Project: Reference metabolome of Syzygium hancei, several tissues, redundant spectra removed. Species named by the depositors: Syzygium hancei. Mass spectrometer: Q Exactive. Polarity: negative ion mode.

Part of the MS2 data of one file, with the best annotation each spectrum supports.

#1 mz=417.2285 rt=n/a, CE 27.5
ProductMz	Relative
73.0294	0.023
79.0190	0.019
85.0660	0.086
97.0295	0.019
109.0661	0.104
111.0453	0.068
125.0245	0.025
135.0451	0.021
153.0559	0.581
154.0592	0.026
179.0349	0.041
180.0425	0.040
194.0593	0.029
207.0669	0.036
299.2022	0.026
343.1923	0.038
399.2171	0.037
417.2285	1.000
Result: Composition C24H33O6-; not identified further. (p = 1.00).
Fragment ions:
  417.2285 = precursor
  343.1923 = C21H27O4- (loss of C3H6O2)
  299.2022 = C20H27O2-
  207.0669 = C11H11O4-
  179.0349 = C9H7O4-
  153.0559 = C8H9O3-
  125.0245 = C6H5O3-
  111.0453 = C6H7O2-
  109.0661 = C7H9O-
  85.0660 = C5H9O-

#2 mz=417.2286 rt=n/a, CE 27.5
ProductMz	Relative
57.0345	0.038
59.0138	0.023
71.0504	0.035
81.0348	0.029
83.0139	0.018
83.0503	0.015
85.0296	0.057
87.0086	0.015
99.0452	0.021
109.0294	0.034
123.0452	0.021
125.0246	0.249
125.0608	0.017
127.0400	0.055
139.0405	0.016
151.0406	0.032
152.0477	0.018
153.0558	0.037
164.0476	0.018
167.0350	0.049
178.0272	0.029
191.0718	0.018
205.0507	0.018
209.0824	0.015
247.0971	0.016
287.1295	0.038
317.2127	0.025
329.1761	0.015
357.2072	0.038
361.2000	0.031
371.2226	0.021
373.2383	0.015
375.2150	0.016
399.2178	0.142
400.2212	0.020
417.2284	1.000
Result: Composition C24H33O6-; not identified further. (p = 1.00).
Fragment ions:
  417.2284 = precursor
  399.2178 = C24H31O5- (loss of H2O)
  373.2383 = C23H33O4- (loss of CO2)
  371.2226 = C23H31O4- (loss of CH2O2)
  357.2072 = C22H29O4- (loss of C2H4O2)
  329.1761 = C20H25O4- (loss of C4H8O2)
  317.2127 = C20H29O3-
  287.1295 = C17H19O4-
  247.0971 = C14H15O4-
  209.0824 = C11H13O4-
  205.0507 = C11H9O4-
  191.0718 = C11H11O3-
  178.0272 = C9H6O4-•
  167.0350 = C8H7O4-
  153.0558 = C8H9O3-
  151.0406 = C8H7O3-
  139.0405 = C7H7O3-
  127.0400 = C6H7O3-
  125.0608 = C7H9O2-
  125.0246 = C6H5O3-
  123.0452 = C7H7O2-
  109.0294 = C6H5O2-
  99.0452 = C5H7O2-
  87.0086 = C3H3O3-
  85.0296 = C4H5O2-
  83.0503 = C5H7O-
  83.0139 = C4H3O2-
  81.0348 = C5H5O-
  71.0504 = C4H7O-
  59.0138 = C2H3O2-
  57.0345 = C3H5O-

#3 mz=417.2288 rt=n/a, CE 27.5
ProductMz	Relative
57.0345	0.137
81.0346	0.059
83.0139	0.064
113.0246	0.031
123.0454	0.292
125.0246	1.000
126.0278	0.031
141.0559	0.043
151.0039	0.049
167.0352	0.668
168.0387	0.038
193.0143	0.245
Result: Composition C24H33O6-; not identified further. (p = 1.00).
Fragment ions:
  193.0143 = C9H5O5-
  167.0352 = C8H7O4-
  141.0559 = C7H9O3-
  125.0246 = C6H5O3-
  123.0454 = C7H7O2-
  83.0139 = C4H3O2-
  81.0346 = C5H5O-
  57.0345 = C3H5O-

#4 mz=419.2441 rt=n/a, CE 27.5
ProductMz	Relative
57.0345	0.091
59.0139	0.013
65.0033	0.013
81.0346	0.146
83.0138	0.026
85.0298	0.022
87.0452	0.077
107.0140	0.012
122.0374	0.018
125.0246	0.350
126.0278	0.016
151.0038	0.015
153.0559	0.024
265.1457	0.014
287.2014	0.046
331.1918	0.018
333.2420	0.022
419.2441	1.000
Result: Composition C24H35O6-; not identified further. (p = 0.98).
Fragment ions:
  419.2441 = precursor
  331.1918 = C20H27O4- (loss of C4H8O2)
  287.2014 = C19H27O2-
  153.0559 = C8H9O3-
  125.0246 = C6H5O3-
  87.0452 = C4H7O2-
  85.0298 = C4H5O2-
  83.0138 = C4H3O2-
  81.0346 = C5H5O-
  57.0345 = C3H5O-

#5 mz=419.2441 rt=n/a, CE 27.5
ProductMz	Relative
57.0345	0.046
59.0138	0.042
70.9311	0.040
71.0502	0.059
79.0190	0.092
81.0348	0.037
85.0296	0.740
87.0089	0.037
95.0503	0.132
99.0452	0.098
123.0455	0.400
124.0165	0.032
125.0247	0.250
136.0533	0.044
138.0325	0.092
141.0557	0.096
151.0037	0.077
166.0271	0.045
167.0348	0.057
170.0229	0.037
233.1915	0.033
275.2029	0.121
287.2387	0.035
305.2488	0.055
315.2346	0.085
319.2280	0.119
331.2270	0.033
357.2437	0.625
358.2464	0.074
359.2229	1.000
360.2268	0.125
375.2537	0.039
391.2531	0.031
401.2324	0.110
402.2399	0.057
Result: Composition C24H35O6-; not identified further. (p = 0.99).
Fragment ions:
  359.2229 = C22H31O4- (loss of C2H4O2)
  357.2437 = C23H33O3- (loss of CH2O3)
  319.2280 = C20H31O3-
  305.2488 = C20H33O2-
  275.2029 = C18H27O2-
  167.0348 = C8H7O4-
  141.0557 = C7H9O3-
  125.0247 = C6H5O3-
  123.0455 = C7H7O2-
  99.0452 = C5H7O2-
  95.0503 = C6H7O-
  85.0296 = C4H5O2-
  79.0190 = C5H3O-
  71.0502 = C4H7O-
  59.0138 = C2H3O2-
  57.0345 = C3H5O-

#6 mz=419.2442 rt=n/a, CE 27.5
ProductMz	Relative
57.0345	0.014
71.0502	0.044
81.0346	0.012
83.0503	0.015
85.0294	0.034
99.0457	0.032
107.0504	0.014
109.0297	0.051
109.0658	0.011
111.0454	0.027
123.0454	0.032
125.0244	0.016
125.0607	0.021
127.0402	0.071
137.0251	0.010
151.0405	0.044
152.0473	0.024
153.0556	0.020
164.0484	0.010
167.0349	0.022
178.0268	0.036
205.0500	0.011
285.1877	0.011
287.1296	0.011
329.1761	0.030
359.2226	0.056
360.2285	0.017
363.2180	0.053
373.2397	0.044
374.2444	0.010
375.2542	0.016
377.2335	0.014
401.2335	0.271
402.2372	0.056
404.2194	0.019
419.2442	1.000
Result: Composition C24H35O6-; not identified further. (p = 1.00).
Fragment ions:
  419.2442 = precursor
  401.2335 = C24H33O5- (loss of H2O)
  377.2335 = C22H33O5- (loss of C2H2O)
  375.2542 = C23H35O4- (loss of CO2)
  373.2397 = C23H33O4- (loss of CH2O2)
  363.2180 = C21H31O5- (loss of C3H4O)
  359.2226 = C22H31O4- (loss of C2H4O2)
  329.1761 = C20H25O4- (loss of C4H10O2)
  287.1296 = C17H19O4-
  178.0268 = C9H6O4-•
  167.0349 = C8H7O4-
  153.0556 = C8H9O3-
  151.0405 = C8H7O3-
  127.0402 = C6H7O3-
  125.0607 = C7H9O2-
  125.0244 = C6H5O3-
  123.0454 = C7H7O2-
  111.0454 = C6H7O2-
  109.0658 = C7H9O-
  109.0297 = C6H5O2-
  107.0504 = C7H7O-
  99.0457 = C5H7O2-
  85.0294 = C4H5O2-
  83.0503 = C5H7O-
  81.0346 = C5H5O-
  71.0502 = C4H7O-
  57.0345 = C3H5O-

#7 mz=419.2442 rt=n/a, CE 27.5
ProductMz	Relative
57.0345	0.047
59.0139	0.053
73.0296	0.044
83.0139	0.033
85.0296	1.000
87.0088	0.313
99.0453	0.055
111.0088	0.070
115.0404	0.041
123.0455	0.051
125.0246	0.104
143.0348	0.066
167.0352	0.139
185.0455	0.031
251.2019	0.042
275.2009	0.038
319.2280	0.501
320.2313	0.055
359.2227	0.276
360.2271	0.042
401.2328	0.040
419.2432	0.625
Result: Composition C24H35O6-; not identified further. (p = 1.00).
Fragment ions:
  419.2432 = precursor
  359.2227 = C22H31O4- (loss of C2H4O2)
  319.2280 = C20H31O3-
  251.2019 = C16H27O2-
  167.0352 = C8H7O4-
  143.0348 = C6H7O4-
  125.0246 = C6H5O3-
  123.0455 = C7H7O2-
  115.0404 = C5H7O3-
  111.0088 = C5H3O3-
  99.0453 = C5H7O2-
  87.0088 = C3H3O3-
  85.0296 = C4H5O2-
  73.0296 = C3H5O2-
  59.0139 = C2H3O2-
  57.0345 = C3H5O-

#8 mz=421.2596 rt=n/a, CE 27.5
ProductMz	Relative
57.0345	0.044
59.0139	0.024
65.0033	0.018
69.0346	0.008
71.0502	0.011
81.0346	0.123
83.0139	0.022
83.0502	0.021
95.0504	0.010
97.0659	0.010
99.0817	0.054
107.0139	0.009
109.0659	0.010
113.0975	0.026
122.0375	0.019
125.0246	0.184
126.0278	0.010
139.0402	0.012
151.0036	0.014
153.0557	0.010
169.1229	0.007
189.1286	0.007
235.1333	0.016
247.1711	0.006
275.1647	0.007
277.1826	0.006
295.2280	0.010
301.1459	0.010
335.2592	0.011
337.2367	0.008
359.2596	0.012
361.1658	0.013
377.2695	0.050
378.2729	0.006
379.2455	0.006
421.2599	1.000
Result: Composition C24H37O6-; not identified further. (p = 1.00).
Fragment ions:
  421.2599 = precursor
  377.2695 = C23H37O4- (loss of CO2)
  359.2596 = C23H35O3- (loss of CH2O3)
  335.2592 = C21H35O3- (loss of C3H2O3)
  295.2280 = C18H31O3-
  153.0557 = C8H9O3-
  139.0402 = C7H7O3-
  125.0246 = C6H5O3-
  122.0375 = C7H6O2-•
  113.0975 = C7H13O-
  109.0659 = C7H9O-
  99.0817 = C6H11O-
  97.0659 = C6H9O-
  95.0504 = C6H7O-
  83.0502 = C5H7O-
  83.0139 = C4H3O2-
  81.0346 = C5H5O-
  71.0502 = C4H7O-
  69.0346 = C4H5O-
  65.0033 = C4HO-
  59.0139 = C2H3O2-
  57.0345 = C3H5O-

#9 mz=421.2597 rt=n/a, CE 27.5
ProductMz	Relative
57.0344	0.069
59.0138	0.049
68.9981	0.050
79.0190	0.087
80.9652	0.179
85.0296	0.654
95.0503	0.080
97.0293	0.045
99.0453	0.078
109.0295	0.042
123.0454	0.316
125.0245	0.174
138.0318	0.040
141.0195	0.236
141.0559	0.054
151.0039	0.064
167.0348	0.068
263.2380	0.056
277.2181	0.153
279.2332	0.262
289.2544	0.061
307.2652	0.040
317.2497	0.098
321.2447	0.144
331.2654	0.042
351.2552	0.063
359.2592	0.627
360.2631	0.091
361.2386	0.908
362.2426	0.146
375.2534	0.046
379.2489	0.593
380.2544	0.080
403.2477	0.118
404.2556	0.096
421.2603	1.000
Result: Composition C24H37O6-; not identified further. (p = 1.00).
Fragment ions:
  421.2603 = precursor
  379.2489 = C22H35O5- (loss of C2H2O)
  361.2386 = C22H33O4- (loss of C2H4O2)
  359.2592 = C23H35O3- (loss of CH2O3)
  351.2552 = C21H35O4- (loss of C3H2O2)
  331.2654 = C22H35O2- (loss of C2H2O4)
  321.2447 = C20H33O3-
  317.2497 = C21H33O2-
  307.2652 = C20H35O2-
  289.2544 = C20H33O-
  279.2332 = C18H31O2-
  277.2181 = C18H29O2-
  263.2380 = C18H31O-
  167.0348 = C8H7O4-
  141.0559 = C7H9O3-
  141.0195 = C6H5O4-
  125.0245 = C6H5O3-
  123.0454 = C7H7O2-
  109.0295 = C6H5O2-
  99.0453 = C5H7O2-
  97.0293 = C5H5O2-
  95.0503 = C6H7O-
  85.0296 = C4H5O2-
  79.0190 = C5H3O-
  68.9981 = C3HO2-
  59.0138 = C2H3O2-
  57.0344 = C3H5O-

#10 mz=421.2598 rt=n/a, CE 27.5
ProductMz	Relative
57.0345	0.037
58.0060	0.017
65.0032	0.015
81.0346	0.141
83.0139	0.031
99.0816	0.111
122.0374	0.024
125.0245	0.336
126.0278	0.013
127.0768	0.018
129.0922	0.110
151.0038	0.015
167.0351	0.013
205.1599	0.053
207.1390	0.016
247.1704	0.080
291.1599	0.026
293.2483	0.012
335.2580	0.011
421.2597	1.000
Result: Composition C24H37O6-; not identified further. Class: Fatty Acyls. (p = 1.00).
Fragment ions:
  421.2597 = precursor
  291.1599 = C17H23O4-
  247.1704 = C16H23O2-
  207.1390 = C13H19O2-
  205.1599 = C14H21O-
  129.0922 = C7H13O2-
  127.0768 = C7H11O2-
  125.0245 = C6H5O3-
  99.0816 = C6H11O-
  83.0139 = C4H3O2-
  81.0346 = C5H5O-
  65.0032 = C4HO-
  57.0345 = C3H5O-

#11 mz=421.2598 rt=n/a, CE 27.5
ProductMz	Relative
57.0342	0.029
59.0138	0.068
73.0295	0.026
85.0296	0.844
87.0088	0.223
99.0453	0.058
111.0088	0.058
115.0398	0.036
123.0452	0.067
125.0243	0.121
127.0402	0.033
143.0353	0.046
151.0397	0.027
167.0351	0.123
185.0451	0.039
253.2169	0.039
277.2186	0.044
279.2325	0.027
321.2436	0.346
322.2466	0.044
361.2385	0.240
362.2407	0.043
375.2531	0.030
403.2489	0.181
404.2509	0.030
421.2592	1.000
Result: Composition C24H37O6-; not identified further. (p = 1.00).
Fragment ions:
  421.2592 = precursor
  403.2489 = C24H35O5- (loss of H2O)
  361.2385 = C22H33O4- (loss of C2H4O2)
  321.2436 = C20H33O3-
  277.2186 = C18H29O2-
  253.2169 = C16H29O2-
  185.0451 = C8H9O5-
  167.0351 = C8H7O4-
  143.0353 = C6H7O4-
  125.0243 = C6H5O3-
  123.0452 = C7H7O2-
  115.0398 = C5H7O3-
  111.0088 = C5H3O3-
  99.0453 = C5H7O2-
  87.0088 = C3H3O3-
  85.0296 = C4H5O2-
  59.0138 = C2H3O2-

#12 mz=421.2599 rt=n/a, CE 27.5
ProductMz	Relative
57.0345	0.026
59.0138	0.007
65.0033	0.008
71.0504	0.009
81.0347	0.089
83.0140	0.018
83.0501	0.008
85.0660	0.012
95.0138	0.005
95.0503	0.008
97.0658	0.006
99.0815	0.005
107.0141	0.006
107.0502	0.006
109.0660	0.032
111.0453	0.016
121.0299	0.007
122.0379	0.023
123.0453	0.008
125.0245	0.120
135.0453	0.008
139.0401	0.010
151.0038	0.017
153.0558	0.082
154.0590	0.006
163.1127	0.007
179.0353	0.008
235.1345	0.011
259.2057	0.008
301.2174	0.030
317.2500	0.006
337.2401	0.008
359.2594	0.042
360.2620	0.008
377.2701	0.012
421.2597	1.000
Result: Composition C24H37O6-; not identified further. (p = 1.00).
Fragment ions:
  421.2597 = precursor
  377.2701 = C23H37O4- (loss of CO2)
  359.2594 = C23H35O3- (loss of CH2O3)
  337.2401 = C20H33O4- (loss of C4H4O2)
  317.2500 = C21H33O2-
  301.2174 = C20H29O2-
  235.1345 = C14H19O3-
  179.0353 = C9H7O4-
  163.1127 = C11H15O-
  153.0558 = C8H9O3-
  139.0401 = C7H7O3-
  135.0453 = C8H7O2-
  125.0245 = C6H5O3-
  123.0453 = C7H7O2-
  122.0379 = C7H6O2-•
  121.0299 = C7H5O2-
  111.0453 = C6H7O2-
  109.0660 = C7H9O-
  107.0502 = C7H7O-
  99.0815 = C6H11O-
  97.0658 = C6H9O-
  95.0503 = C6H7O-
  95.0138 = C5H3O2-
  85.0660 = C5H9O-
  83.0501 = C5H7O-
  83.0140 = C4H3O2-
  81.0347 = C5H5O-
  71.0504 = C4H7O-
  65.0033 = C4HO-
  59.0138 = C2H3O2-
  57.0345 = C3H5O-

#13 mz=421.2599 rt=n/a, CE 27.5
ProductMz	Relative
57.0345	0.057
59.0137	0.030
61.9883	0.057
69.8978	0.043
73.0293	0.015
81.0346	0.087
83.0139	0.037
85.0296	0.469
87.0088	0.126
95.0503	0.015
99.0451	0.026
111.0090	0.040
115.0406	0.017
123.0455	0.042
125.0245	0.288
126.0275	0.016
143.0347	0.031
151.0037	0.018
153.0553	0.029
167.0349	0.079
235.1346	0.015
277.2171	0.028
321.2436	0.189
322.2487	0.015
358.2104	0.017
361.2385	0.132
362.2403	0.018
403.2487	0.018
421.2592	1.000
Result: Composition C24H37O6-; not identified further. (p = 1.00).
Fragment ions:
  421.2592 = precursor
  361.2385 = C22H33O4- (loss of C2H4O2)
  321.2436 = C20H33O3-
  277.2171 = C18H29O2-
  167.0349 = C8H7O4-
  153.0553 = C8H9O3-
  143.0347 = C6H7O4-
  125.0245 = C6H5O3-
  123.0455 = C7H7O2-
  111.0090 = C5H3O3-
  99.0451 = C5H7O2-
  87.0088 = C3H3O3-
  85.0296 = C4H5O2-
  83.0139 = C4H3O2-
  81.0346 = C5H5O-
  59.0137 = C2H3O2-
  57.0345 = C3H5O-

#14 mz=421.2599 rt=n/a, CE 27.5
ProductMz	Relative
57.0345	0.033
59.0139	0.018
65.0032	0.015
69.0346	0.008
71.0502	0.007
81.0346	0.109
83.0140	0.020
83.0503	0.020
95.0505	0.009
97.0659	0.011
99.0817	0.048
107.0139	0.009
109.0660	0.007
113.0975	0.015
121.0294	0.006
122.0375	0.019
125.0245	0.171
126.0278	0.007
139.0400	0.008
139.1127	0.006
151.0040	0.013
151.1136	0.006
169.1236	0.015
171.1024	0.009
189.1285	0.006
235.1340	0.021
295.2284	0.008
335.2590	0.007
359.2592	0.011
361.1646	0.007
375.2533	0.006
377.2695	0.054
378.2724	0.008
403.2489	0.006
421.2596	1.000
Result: Composition C24H37O6-; not identified further. (p = 1.00).
Fragment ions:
  421.2596 = precursor
  377.2695 = C23H37O4- (loss of CO2)
  359.2592 = C23H35O3- (loss of CH2O3)
  335.2590 = C21H35O3- (loss of C3H2O3)
  295.2284 = C18H31O3-
  235.1340 = C14H19O3-
  171.1024 = C9H15O3-
  169.1236 = C10H17O2-
  139.0400 = C7H7O3-
  125.0245 = C6H5O3-
  122.0375 = C7H6O2-•
  113.0975 = C7H13O-
  109.0660 = C7H9O-
  99.0817 = C6H11O-
  97.0659 = C6H9O-
  95.0505 = C6H7O-
  83.0503 = C5H7O-
  83.0140 = C4H3O2-
  81.0346 = C5H5O-
  71.0502 = C4H7O-
  69.0346 = C4H5O-
  65.0032 = C4HO-
  59.0139 = C2H3O2-
  57.0345 = C3H5O-

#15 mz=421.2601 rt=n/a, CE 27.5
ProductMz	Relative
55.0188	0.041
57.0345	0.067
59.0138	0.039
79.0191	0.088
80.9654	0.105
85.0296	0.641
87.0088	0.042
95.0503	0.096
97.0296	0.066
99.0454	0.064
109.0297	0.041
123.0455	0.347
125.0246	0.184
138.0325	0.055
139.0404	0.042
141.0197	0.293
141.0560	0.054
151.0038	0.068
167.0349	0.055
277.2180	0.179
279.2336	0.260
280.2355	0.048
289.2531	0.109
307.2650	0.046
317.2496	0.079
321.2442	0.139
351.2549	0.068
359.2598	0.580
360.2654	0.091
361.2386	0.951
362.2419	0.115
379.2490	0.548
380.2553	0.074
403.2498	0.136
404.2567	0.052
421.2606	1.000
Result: Composition C24H37O6-; not identified further. (p = 1.00).
Fragment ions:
  421.2606 = precursor
  403.2498 = C24H35O5- (loss of H2O)
  379.2490 = C22H35O5- (loss of C2H2O)
  361.2386 = C22H33O4- (loss of C2H4O2)
  359.2598 = C23H35O3- (loss of CH2O3)
  351.2549 = C21H35O4- (loss of C3H2O2)
  321.2442 = C20H33O3-
  317.2496 = C21H33O2-
  307.2650 = C20H35O2-
  279.2336 = C18H31O2-
  277.2180 = C18H29O2-
  167.0349 = C8H7O4-
  141.0560 = C7H9O3-
  141.0197 = C6H5O4-
  139.0404 = C7H7O3-
  125.0246 = C6H5O3-
  123.0455 = C7H7O2-
  109.0297 = C6H5O2-
  99.0454 = C5H7O2-
  97.0296 = C5H5O2-
  95.0503 = C6H7O-
  87.0088 = C3H3O3-
  85.0296 = C4H5O2-
  79.0191 = C5H3O-
  59.0138 = C2H3O2-
  57.0345 = C3H5O-
  55.0188 = C3H3O-

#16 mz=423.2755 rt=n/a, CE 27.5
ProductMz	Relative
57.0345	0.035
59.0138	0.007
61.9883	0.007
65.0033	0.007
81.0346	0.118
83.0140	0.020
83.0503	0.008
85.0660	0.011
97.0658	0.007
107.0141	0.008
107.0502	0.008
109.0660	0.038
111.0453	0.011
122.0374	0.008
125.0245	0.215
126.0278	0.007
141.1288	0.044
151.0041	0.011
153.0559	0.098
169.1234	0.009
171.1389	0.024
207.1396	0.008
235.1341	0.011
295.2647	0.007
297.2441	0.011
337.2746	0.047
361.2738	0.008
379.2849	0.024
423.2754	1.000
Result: Composition C24H39O6-; not identified further. (p = 1.00).
Fragment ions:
  423.2754 = precursor
  379.2849 = C23H39O4- (loss of CO2)
  337.2746 = C21H37O3- (loss of C3H2O3)
  297.2441 = C18H33O3-
  235.1341 = C14H19O3-
  171.1389 = C10H19O2-
  169.1234 = C10H17O2-
  153.0559 = C8H9O3-
  141.1288 = C9H17O-
  125.0245 = C6H5O3-
  111.0453 = C6H7O2-
  109.0660 = C7H9O-
  85.0660 = C5H9O-
  83.0140 = C4H3O2-
  81.0346 = C5H5O-
  57.0345 = C3H5O-

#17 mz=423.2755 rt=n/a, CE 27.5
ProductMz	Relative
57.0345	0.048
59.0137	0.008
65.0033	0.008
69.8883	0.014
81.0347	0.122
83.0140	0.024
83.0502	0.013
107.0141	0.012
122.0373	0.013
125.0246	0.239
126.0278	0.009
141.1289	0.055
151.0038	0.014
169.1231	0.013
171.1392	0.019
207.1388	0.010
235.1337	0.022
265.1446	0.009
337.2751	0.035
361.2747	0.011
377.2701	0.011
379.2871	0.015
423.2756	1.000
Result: Composition C24H39O6-; not identified further. (p = 1.00).
Fragment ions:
  423.2756 = precursor
  379.2871 = C23H39O4- (loss of CO2)
  377.2701 = C23H37O4- (loss of CH2O2)
  361.2747 = C23H37O3- (loss of CH2O3)
  337.2751 = C21H37O3- (loss of C3H2O3)
  235.1337 = C14H19O3-
  207.1388 = C13H19O2-
  171.1392 = C10H19O2-
  169.1231 = C10H17O2-
  141.1289 = C9H17O-
  125.0246 = C6H5O3-
  83.0502 = C5H7O-
  83.0140 = C4H3O2-
  81.0347 = C5H5O-
  57.0345 = C3H5O-

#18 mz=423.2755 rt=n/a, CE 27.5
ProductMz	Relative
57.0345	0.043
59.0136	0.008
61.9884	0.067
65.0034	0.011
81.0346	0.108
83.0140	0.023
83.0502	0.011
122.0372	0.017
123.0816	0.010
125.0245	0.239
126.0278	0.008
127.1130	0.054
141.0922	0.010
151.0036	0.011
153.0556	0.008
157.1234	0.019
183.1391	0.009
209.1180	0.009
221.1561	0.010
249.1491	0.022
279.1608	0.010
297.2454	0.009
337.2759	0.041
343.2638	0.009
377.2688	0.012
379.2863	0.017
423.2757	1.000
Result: Composition C24H39O6-; not identified further. (p = 1.00).
Fragment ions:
  423.2757 = precursor
  379.2863 = C23H39O4- (loss of CO2)
  337.2759 = C21H37O3- (loss of C3H2O3)
  279.1608 = C16H23O4-
  249.1491 = C15H21O3-
  157.1234 = C9H17O2-
  141.0922 = C8H13O2-
  127.1130 = C8H15O-
  125.0245 = C6H5O3-
  123.0816 = C8H11O-
  83.0502 = C5H7O-
  83.0140 = C4H3O2-
  81.0346 = C5H5O-
  65.0034 = C4HO-
  57.0345 = C3H5O-
